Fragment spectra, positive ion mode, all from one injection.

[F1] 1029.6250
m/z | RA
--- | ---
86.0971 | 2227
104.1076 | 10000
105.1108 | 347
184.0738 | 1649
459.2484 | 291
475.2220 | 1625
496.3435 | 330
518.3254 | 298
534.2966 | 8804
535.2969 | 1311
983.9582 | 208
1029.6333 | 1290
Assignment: Ion formula C48H100KN2O14P2+; adduct and structure open. This ion alone may not settle the call. Estimated probability 0.91. Observed at 230 s.
Assigned peaks: 86.0971: C5H12N+; 104.1076: C5H14NO+; 1029.6333: C48H100KN2O14P2+ precursor

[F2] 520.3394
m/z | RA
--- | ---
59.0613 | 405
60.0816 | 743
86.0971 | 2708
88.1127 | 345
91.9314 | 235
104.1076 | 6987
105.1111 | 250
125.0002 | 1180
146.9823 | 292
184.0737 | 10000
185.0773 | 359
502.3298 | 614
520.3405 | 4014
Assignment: Likely formula C26H50NO7P ([M+H]+, ion C26H51NO7P+). Class: Glycerophospholipids. Estimated probability 0.97. Observed at 214 s.
Assigned peaks: 60.0816: C3H10N+; 86.0971: C5H12N+; 104.1076: C5H14NO+; 125.0002: C2H6O4P+; 502.3298: C26H49NO6P+ loss of H2O; 520.3405: C26H51NO7P+ precursor

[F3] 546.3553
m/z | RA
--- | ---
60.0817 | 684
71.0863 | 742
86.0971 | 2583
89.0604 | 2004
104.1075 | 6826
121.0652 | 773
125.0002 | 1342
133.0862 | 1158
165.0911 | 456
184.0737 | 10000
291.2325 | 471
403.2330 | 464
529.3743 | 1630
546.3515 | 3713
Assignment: lysophosphatidylcholine; LPC 20:3; C28H52NO7P; [M+H]+. Observed at 212 s.
Assigned peaks: 60.0817: C3H10N+; 71.0863: C5H11+; 86.0971: C5H12N+; 104.1075: C5H14NO+; 121.0652: C8H9O+; 125.0002: C2H6O4P+; 165.0911: C10H13O2+; 291.2325: C19H31O2+; 546.3515: C28H53NO7P+ precursor

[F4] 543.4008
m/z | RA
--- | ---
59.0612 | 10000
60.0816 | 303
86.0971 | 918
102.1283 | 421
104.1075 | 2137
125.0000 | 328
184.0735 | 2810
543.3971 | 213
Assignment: Ion formula C29H55N2O7+; adduct and structure open. This ion alone may not settle the call. Estimated probability 0.95. Observed at 203 s.
Assigned peaks: 59.0612: C2H7N2+; 86.0971: C5H12N+; 102.1283: C6H16N+; 104.1075: C5H14NO+; 543.3971: C29H55N2O7+ precursor

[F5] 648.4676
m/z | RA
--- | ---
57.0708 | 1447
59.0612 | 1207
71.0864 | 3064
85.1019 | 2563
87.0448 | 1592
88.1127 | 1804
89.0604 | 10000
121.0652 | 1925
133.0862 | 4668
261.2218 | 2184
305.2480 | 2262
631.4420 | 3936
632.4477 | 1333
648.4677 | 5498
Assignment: Ion formula C34H66NO10+; adduct and structure open. Estimated probability 1.00. Observed at 208 s.
Assigned peaks: 57.0708: C4H9+; 71.0864: C5H11+; 85.1019: C6H13+; 87.0448: C4H7O2+; 121.0652: C8H9O+; 261.2218: C18H29O+; 305.2480: C20H33O2+; 631.4420: C34H63O10+ loss of NH3; 648.4677: C34H66NO10+ precursor

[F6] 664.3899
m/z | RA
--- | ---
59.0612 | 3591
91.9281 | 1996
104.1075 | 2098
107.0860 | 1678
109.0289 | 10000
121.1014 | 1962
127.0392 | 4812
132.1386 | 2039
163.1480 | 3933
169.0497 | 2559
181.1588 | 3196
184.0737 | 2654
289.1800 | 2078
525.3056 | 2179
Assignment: Ion formula C32H58NO13+; adduct and structure open. Estimated probability 0.93. Observed at 203 s.
Assigned peaks: 107.0860: C8H11+; 109.0289: C6H5O2+; 121.1014: C9H13+; 127.0392: C6H7O3+; 163.1480: C12H19+; 169.0497: C8H9O4+; 181.1588: C12H21O+; 289.1800: C18H25O3+

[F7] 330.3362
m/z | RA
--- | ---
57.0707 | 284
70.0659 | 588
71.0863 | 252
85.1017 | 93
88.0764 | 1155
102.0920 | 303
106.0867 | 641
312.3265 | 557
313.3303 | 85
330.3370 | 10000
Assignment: Ion formula C20H44NO2+; adduct and structure open. Estimated probability 1.00. Observed at 225 s.
Assigned peaks: 57.0707: C4H9+; 71.0863: C5H11+; 85.1017: C6H13+; 312.3265: C20H42NO+ loss of H2O; 330.3370: C20H44NO2+ precursor

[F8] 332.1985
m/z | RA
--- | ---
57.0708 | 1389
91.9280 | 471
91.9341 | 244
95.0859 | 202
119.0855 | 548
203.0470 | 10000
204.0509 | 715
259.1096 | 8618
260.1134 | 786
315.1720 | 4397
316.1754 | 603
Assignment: Likely formula C16H27O4P ([M+NH4]+, ion C16H31NO4P+). Estimated probability 0.98. Observed at 179 s.
Ranked candidates for C16H27O4P [M+NH4]+: COP(=O)(OC)Oc1ccc(C(C)(C)C)cc1C(C)(C)C (in silico) (0.06); COP(=O)(OC)Oc1cc(C(C)(C)C)cc(C(C)(C)C)c1 (in silico) (0.05); COP(=O)(OC)c1cc(C(C)(C)C)c(O)c(C(C)(C)C)c1 (in silico) (0.03); none of these (0.86)
Assigned peaks: 57.0708: C4H9+; 119.0855: C9H11+; 203.0470: C8H12O4P+; 259.1096: C12H20O4P+ loss of C4H11N; 315.1720: C16H28O4P+ loss of NH3

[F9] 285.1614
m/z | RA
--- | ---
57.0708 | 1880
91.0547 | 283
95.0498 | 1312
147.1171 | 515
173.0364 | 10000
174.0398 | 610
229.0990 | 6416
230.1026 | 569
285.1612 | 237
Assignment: Likely formula C15H25O3P ([M+H]+, ion C15H26O3P+). Class: Benzene and substituted derivatives. Estimated probability 0.98. Observed at 175 s.
Ranked candidates for C15H25O3P [M+H]+: (2,4-ditert-butylphenoxy)-methylphosphinic acid, CC(C)(C)c1ccc(OP(C)(=O)O)c(C(C)(C)C)c1 (0.32); (2,4-ditert-butylphenyl) methyl hydrogen phosphite, COP(O)Oc1ccc(C(C)(C)C)cc1C(C)(C)C (0.18); none of these (0.50)
Assigned peaks: 57.0708: C4H9+; 147.1171: C11H15+; 173.0364: C7H10O3P+; 229.0990: C11H18O3P+ loss of C4H8; 285.1612: C15H26O3P+ precursor

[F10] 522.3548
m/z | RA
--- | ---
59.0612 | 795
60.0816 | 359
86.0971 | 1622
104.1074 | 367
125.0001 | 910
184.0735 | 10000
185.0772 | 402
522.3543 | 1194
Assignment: LPC 18:1, C26H52NO7P, [M+H]+; lysophosphatidylcholine by its class-specific fragments. Observed at 223 s.
Assigned peaks: 86.0971: C5H12N+; 125.0001: C2H6O4P+; 522.3543: C26H53NO7P+ precursor

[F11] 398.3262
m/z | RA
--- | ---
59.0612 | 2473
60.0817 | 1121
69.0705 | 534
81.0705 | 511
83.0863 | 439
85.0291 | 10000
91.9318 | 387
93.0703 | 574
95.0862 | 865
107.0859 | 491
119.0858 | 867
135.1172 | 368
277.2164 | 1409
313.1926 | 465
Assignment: Level 3: CAR 16:1 | C23H43NO4 | [M+H]+. Observed at 186 s.
Assigned peaks: 60.0817: C3H10N+; 69.0705: C5H9+; 81.0705: C6H9+; 83.0863: C6H11+; 85.0291: C4H5O2+; 93.0703: C7H9+; 95.0862: C7H11+; 107.0859: C8H11+; 119.0858: C9H11+

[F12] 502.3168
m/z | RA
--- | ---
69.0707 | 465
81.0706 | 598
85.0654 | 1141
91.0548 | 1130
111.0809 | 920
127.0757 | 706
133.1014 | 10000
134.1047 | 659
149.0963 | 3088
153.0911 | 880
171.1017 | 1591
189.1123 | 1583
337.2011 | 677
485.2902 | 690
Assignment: C29H40O6, [M+NH4]+: CCCc1ccc(C2OC(C(O)CO)C3OC(c4ccc(CCC)cc4)OC(CCC)C3O2)cc1 or an isomer (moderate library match). Compound class: Benzene and substituted derivatives. Observed at 223 s.
Assigned peaks: 85.0654: C5H9O+; 91.0548: C7H7+; 133.1014: C10H13+; 149.0963: C10H13O+; 153.0911: C9H13O2+; 171.1017: C9H15O3+; 189.1123: C9H17O4+; 485.2902: C29H41O6+ loss of NH3

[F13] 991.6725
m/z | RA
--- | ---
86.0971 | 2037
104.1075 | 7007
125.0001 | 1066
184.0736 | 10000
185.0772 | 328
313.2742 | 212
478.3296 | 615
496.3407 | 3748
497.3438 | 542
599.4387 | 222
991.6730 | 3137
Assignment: Ion formula C48H101N2O14P2+; adduct and structure open. Class: Glycerophospholipids. Estimated probability 0.98. Observed at 227 s.
Assigned peaks: 86.0971: C5H12N+; 104.1075: C5H14NO+; 125.0001: C2H6O4P+; 991.6730: C48H101N2O14P2+ precursor

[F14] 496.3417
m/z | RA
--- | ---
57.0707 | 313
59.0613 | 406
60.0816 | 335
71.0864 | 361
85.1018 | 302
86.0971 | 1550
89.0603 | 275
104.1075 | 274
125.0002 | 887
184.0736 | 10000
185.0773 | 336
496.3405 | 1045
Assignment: LPC 16:0, C24H50NO7P, [M+H]+; lysophosphatidylcholine by its class-specific fragments. Observed at 205 s.
Assigned peaks: 86.0971: C5H12N+; 125.0002: C2H6O4P+; 496.3405: C24H51NO7P+ precursor

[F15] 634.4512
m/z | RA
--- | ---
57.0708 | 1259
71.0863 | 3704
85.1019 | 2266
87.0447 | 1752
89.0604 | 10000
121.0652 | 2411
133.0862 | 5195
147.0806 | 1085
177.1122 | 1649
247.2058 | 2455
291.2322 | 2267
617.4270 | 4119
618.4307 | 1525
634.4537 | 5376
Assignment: [M+NH4]+, C33H60O10, CCCCCCCCCc1ccc(OCCOCCOCCOCCOCCOCCOCCOCCOCCO)cc1, Nonoxynol-9 [level 2]. Compound class: Benzenoids / Phenol ethers. Observed at 192 s.
Assigned peaks: 57.0708: C4H9+ (piece *CCCC); 71.0863: C5H11+ (piece *CCCCC); 85.1019: C6H13+ (piece *CCCCCC); 87.0447: C4H7O2+; 89.0604: C4H9O2+ (piece *CCOCCO); 121.0652: C8H9O+; 133.0862: C6H13O3+ (piece *CCOCCOCCO); 147.0806: C10H11O+; 177.1122: C8H17O4+ (piece *CCOCCOCCOCCO); 247.2058: C17H27O+ (piece *CCOc1ccc(CCCCCCCCC)cc1); 291.2322: C19H31O2+ (piece *CCOCCOc1ccc(CCCCCCCCC)cc1); 617.4270: C33H61O10+ loss of NH3; 634.4537: C33H64NO10+ precursor

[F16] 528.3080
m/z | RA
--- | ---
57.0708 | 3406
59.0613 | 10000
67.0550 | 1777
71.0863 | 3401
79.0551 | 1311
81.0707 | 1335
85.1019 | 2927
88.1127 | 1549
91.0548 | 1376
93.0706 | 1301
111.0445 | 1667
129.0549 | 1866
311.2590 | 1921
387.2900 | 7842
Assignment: lysophosphatidylethanolamine; LPE 22:5; C27H46NO7P; [M+H]+. Observed at 195 s.
Assigned peaks: 57.0708: C4H9+; 67.0550: C5H7+; 71.0863: C5H11+; 79.0551: C6H7+; 81.0707: C6H9+; 85.1019: C6H13+; 88.1127: C5H14N+; 91.0548: C7H7+; 93.0706: C7H9+; 111.0445: C6H7O2+; 129.0549: C6H9O3+; 311.2590: C19H35O3+; 387.2900: C25H39O3+

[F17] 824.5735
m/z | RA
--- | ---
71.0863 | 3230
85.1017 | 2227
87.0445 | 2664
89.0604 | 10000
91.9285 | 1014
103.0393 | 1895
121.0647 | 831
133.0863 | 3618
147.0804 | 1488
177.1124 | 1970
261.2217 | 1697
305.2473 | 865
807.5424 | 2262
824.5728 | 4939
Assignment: Likely formula C42H78O14 ([M+NH4]+, ion C42H82NO14+). Estimated probability 0.92. Observed at 195 s.
Ranked candidates for C42H78O14 [M+NH4]+: CCCCCCCCCCc1ccc(OCCOCCOCCOCCOCCOCCOCCOCCOCCOCCOCCOCCOCCO)cc1 (in silico) (0.13); none of these (0.87)
Assigned peaks: 71.0863: C5H11+; 85.1017: C6H13+; 87.0445: C4H7O2+; 89.0604: C4H9O2+; 103.0393: C4H7O3+; 121.0647: C8H9O+; 133.0863: C6H13O3+; 147.0804: C10H11O+; 177.1124: C8H17O4+; 261.2217: C18H29O+; 305.2473: C20H33O2+; 824.5728: C42H82NO14+ precursor

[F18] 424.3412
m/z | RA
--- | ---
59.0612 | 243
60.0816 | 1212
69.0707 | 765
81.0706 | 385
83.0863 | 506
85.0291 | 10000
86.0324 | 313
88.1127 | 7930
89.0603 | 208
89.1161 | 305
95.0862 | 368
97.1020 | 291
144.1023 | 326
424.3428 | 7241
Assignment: Ion formula C25H46NO4+; adduct and structure open. Class: Fatty Acyls. Estimated probability 1.00. Observed at 203 s.
Assigned peaks: 60.0816: C3H10N+; 69.0707: C5H9+; 83.0863: C6H11+; 85.0291: C4H5O2+; 88.1127: C5H14N+; 424.3428: C25H46NO4+ precursor

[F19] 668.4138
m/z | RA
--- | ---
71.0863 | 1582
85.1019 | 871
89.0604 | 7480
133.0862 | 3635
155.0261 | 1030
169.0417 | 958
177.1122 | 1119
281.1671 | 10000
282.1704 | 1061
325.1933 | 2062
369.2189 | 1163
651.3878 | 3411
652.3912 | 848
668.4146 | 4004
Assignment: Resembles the [M+NH4]+ spectrum of Nonoxynol-9 (CCCCCCCCCc1ccc(OCCOCCOCCOCCOCCOCCOCCOCCOCCO)cc1, m/z 634.4525); the precursor differs by +Cl -H. 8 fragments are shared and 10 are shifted. Formula C33H59ClO10, [M+NH4]+. The link is tentative. Observed at 206 s.
Assigned peaks: 71.0863: C5H11+; 85.1019: C6H13+; 89.0604: C4H9O2+; 133.0862: C6H13O3+; 155.0261: C8H8ClO+; 169.0417: C9H10ClO+; 177.1122: C8H17O4+; 281.1671: C17H26ClO+; 325.1933: C19H30ClO2+; 651.3878: C33H60ClO10+ loss of NH3; 668.4146: C33H63ClNO10+ precursor

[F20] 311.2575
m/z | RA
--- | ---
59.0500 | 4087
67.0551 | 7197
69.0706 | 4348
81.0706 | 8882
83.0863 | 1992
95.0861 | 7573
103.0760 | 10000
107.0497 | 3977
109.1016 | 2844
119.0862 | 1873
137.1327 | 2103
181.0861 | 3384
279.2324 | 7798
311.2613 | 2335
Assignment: Ion formula C19H35O3+; adduct and structure open. Estimated probability 0.99. Observed at 193 s.
Assigned peaks: 59.0500: C3H7O+; 67.0551: C5H7+; 69.0706: C5H9+; 81.0706: C6H9+; 83.0863: C6H11+; 95.0861: C7H11+; 103.0760: C5H11O2+; 107.0497: C7H7O+; 109.1016: C8H13+; 119.0862: C9H11+; 137.1327: C10H17+; 279.2324: C18H31O2+ loss of CH4O; 311.2613: C19H35O3+ precursor

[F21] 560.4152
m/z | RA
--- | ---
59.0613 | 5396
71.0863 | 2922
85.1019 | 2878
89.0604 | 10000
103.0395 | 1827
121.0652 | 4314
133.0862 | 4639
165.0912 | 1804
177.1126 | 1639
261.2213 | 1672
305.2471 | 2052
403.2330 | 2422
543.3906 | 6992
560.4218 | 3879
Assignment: Likely formula C30H54O8 ([M+NH4]+, ion C30H58NO8+). Estimated probability 0.99. Observed at 223 s.
Assigned peaks: 71.0863: C5H11+; 85.1019: C6H13+; 103.0395: C4H7O3+; 121.0652: C8H9O+; 165.0912: C10H13O2+; 261.2213: C18H29O+; 305.2471: C20H33O2+; 403.2330: C20H35O8+; 543.3906: C30H55O8+ loss of NH3; 560.4218: C30H58NO8+ precursor

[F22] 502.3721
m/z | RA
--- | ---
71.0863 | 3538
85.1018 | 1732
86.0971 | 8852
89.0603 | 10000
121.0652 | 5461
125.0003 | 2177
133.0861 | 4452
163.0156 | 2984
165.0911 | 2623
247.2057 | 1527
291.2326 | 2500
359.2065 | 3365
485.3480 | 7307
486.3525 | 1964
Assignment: Ion formula C27H52NO7+; adduct and structure open. Estimated probability 0.92. Observed at 217 s.
Assigned peaks: 71.0863: C5H11+; 85.1018: C6H13+; 121.0652: C8H9O+; 165.0911: C10H13O2+; 247.2057: C17H27O+; 359.2065: C18H31O7+; 485.3480: C27H49O7+ loss of NH3

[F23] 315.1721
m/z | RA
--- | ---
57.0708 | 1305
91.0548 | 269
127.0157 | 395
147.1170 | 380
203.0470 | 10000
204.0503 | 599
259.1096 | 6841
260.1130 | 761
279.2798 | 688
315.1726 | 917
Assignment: Likely formula C16H27O4P ([M+H]+, ion C16H28O4P+). Class: Organic phosphoric acids and derivatives. Estimated probability 1.00. Observed at 176 s.
Ranked candidates for C16H27O4P [M+H]+: COP(=O)(OC)Oc1ccc(C(C)(C)C)cc1C(C)(C)C (in silico) (0.19); none of these (0.81)
Assigned peaks: 57.0708: C4H9+; 203.0470: C8H12O4P+; 259.1096: C12H20O4P+ loss of C4H8; 315.1726: C16H28O4P+ precursor

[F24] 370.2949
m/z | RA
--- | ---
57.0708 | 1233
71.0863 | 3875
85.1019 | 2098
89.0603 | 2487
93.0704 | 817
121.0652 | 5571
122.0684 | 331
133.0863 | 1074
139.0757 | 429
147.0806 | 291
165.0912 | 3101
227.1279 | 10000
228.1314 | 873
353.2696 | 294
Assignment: Likely formula C21H36O4 ([M+NH4]+, ion C21H40NO4+). Class: Phenol ethers. Estimated probability 0.96. Observed at 222 s.
Ranked candidates for C21H36O4 [M+NH4]+: CCCCCCC(C)(C)c1ccc(OCCOCCOCCO)cc1 (0.29); none of these (0.71)
Assigned peaks: 57.0708: C4H9+; 71.0863: C5H11+; 85.1019: C6H13+; 93.0704: C7H9+; 121.0652: C8H9O+; 139.0757: C8H11O2+; 165.0912: C10H13O2+; 227.1279: C12H19O4+

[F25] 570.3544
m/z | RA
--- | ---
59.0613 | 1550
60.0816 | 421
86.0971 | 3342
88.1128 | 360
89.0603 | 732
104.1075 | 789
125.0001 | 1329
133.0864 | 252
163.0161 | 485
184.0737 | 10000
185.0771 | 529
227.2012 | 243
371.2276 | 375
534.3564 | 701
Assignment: Fragments are those of a lysophosphatidylcholine. Mass fits LPC 22:5, C30H52NO7P, as [M+H]+. Observed at 188 s.
Assigned peaks: 60.0816: C3H10N+; 86.0971: C5H12N+; 104.1075: C5H14NO+; 125.0001: C2H6O4P+; 163.0161: C5H8O4P+

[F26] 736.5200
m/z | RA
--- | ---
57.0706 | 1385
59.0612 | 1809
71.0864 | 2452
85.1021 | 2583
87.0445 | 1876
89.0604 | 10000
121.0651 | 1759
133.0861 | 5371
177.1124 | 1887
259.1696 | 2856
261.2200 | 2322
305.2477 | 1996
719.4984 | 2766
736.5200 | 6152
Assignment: Likely formula C38H70O12 ([M+NH4]+, ion C38H74NO12+). Class: Phenol ethers. Estimated probability 0.92. Observed at 208 s.
Ranked candidates for C38H70O12 [M+NH4]+: CCCCCCCCCCc1ccc(OCCOCCOCCOCCOCCOCCOCCOCCOCCOCCOCCO)cc1 (in silico) (0.16); none of these (0.84)
Assigned peaks: 57.0706: C4H9+; 71.0864: C5H11+; 85.1021: C6H13+; 87.0445: C4H7O2+; 89.0604: C4H9O2+; 121.0651: C8H9O+; 133.0861: C6H13O3+; 177.1124: C8H17O4+; 259.1696: C17H23O2+; 305.2477: C20H33O2+; 719.4984: C38H71O12+ loss of NH3; 736.5200: C38H74NO12+ precursor

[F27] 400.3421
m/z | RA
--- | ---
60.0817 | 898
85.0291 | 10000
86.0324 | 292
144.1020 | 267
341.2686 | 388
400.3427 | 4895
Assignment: Ion formula C23H46NO4+; adduct and structure open. Class: Fatty Acyls. Estimated probability 1.00. Observed at 227 s.
Assigned peaks: 60.0817: C3H10N+; 85.0291: C4H5O2+; 400.3427: C23H46NO4+ precursor

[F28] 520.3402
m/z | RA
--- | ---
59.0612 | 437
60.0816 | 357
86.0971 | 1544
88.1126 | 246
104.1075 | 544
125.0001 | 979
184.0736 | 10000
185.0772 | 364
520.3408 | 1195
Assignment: LPC 18:2, C26H50NO7P, [M+H]+; lysophosphatidylcholine by its class-specific fragments. Observed at 177 s.
Assigned peaks: 86.0971: C5H12N+; 104.1075: C5H14NO+; 125.0001: C2H6O4P+; 520.3408: C26H51NO7P+ precursor

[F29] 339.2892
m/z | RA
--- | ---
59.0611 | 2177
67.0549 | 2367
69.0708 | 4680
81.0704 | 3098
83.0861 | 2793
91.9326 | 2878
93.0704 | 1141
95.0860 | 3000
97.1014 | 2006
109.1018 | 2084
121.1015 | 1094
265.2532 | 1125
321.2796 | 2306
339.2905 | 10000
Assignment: Ion formula C21H39O3+; adduct and structure open. Estimated probability 1.00. Observed at 183 s.
Assigned peaks: 67.0549: C5H7+; 69.0708: C5H9+; 81.0704: C6H9+; 83.0861: C6H11+; 93.0704: C7H9+; 95.0860: C7H11+; 97.1014: C7H13+; 109.1018: C8H13+; 121.1015: C9H13+; 265.2532: C18H33O+ loss of C3H6O2; 321.2796: C21H37O2+ loss of H2O; 339.2905: C21H39O3+ precursor

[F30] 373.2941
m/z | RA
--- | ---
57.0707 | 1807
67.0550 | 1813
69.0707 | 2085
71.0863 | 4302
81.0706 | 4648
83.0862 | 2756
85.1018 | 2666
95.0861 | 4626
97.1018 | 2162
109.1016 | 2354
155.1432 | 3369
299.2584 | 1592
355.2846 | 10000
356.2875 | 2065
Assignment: Lipid MG 18:1;O (C21H40O5, [M+H]+); chains and positions are not fixed. Estimated probability 0.91. Observed at 198 s.
Assigned peaks: 57.0707: C4H9+; 67.0550: C5H7+; 69.0707: C5H9+; 71.0863: C5H11+; 81.0706: C6H9+; 83.0862: C6H11+; 85.1018: C6H13+; 95.0861: C7H11+; 97.1018: C7H13+; 109.1016: C8H13+; 155.1432: C10H19O+; 299.2584: C18H35O3+ loss of C3H6O2; 355.2846: C21H39O4+ loss of H2O

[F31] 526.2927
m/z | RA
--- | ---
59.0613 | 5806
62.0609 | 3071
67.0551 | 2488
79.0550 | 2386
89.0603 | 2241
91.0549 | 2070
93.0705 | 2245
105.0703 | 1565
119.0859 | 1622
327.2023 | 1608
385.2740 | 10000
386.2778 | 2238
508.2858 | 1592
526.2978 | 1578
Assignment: Level 3: LPE 22:6 | C27H44NO7P | [M+H]+. Observed at 185 s.
Assigned peaks: 62.0609: C2H8NO+; 67.0551: C5H7+; 79.0550: C6H7+; 91.0549: C7H7+; 93.0705: C7H9+; 105.0703: C8H9+; 119.0859: C9H11+; 508.2858: C27H43NO6P+ loss of H2O; 526.2978: C27H45NO7P+ precursor

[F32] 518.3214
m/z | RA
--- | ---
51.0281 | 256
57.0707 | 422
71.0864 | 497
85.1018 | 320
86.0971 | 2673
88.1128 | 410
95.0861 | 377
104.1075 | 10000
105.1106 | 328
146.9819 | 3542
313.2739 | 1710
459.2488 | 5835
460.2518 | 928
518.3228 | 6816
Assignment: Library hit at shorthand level: LPC 16:0 | C24H50NO7P | [M+Na]+. Class: lysophosphatidylcholine. Observed at 225 s.
Assigned peaks: 57.0707: C4H9+; 71.0864: C5H11+; 85.1018: C6H13+; 86.0971: C5H12N+; 95.0861: C7H11+; 104.1075: C5H14NO+; 146.9819: C2H5NaO4P+; 313.2739: C19H37O3+; 459.2488: C21H41NaO7P+ loss of C3H9N; 518.3228: C24H50NNaO7P+ precursor

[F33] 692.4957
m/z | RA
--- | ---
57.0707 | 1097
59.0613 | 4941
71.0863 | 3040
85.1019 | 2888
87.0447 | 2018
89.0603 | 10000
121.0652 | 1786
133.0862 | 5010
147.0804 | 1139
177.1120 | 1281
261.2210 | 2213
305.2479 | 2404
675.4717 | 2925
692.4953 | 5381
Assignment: Likely formula C36H66O11 ([M+NH4]+, ion C36H70NO11+). Class: Phenol ethers. Estimated probability 0.97. Observed at 205 s.
Ranked candidates for C36H66O11 [M+NH4]+: CCCCCCCCCCc1ccc(OCCOCCOCCOCCOCCOCCOCCOCCOCCOCCO)cc1 (in silico) (0.11); CCCCCCCCCCc1ccccc1OCCOCCOCCOCCOCCOCCOCCOCCOCCOCCO (0.07); none of these (0.82)
Assigned peaks: 57.0707: C4H9+; 71.0863: C5H11+; 85.1019: C6H13+; 87.0447: C4H7O2+; 89.0603: C4H9O2+; 121.0652: C8H9O+; 133.0862: C6H13O3+; 147.0804: C10H11O+; 177.1120: C8H17O4+; 261.2210: C18H29O+; 305.2479: C20H33O2+; 675.4717: C36H67O11+ loss of NH3; 692.4953: C36H70NO11+ precursor

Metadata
Organism: Homo sapiens
MS platform: Q-Exactive
Preparation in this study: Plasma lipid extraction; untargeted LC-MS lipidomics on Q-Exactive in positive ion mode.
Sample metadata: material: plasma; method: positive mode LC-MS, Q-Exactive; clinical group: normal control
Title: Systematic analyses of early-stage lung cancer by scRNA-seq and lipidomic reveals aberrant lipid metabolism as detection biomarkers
